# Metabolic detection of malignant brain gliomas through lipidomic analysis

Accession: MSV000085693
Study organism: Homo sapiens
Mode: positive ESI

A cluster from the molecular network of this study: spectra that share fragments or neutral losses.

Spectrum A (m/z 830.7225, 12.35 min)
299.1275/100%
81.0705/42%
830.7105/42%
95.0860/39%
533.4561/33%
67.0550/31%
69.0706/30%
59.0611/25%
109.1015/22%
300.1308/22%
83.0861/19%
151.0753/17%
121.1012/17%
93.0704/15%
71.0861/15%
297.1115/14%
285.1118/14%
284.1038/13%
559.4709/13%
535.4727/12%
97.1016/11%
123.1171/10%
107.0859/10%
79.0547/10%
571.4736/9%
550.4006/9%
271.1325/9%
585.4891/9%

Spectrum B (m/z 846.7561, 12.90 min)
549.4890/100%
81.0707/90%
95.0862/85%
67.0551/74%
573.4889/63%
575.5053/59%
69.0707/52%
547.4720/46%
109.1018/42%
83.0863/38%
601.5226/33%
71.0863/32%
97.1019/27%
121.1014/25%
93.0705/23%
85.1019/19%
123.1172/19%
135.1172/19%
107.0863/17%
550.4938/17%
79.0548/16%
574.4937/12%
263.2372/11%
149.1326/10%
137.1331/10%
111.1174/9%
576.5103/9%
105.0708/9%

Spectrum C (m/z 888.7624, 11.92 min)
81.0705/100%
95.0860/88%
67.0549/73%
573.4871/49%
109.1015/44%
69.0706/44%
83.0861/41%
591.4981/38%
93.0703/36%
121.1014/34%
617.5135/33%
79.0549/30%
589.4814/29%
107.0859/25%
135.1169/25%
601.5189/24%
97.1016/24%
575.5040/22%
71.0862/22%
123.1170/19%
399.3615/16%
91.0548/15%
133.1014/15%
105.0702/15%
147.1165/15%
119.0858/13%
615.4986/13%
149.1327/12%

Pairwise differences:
C - B: 42.0063 (+C2H2O)
B - A: 16.0336 (+CH4)

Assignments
B: triacylglycerol; TG 50:3; C53H96O6; [M+NH4]+.
C: Tentative composition C55H102NO7+.
A: Ion C52H96NO6+, likely [M+NH4]+ of C52H92O6; structure open. Class: Glycerolipids.
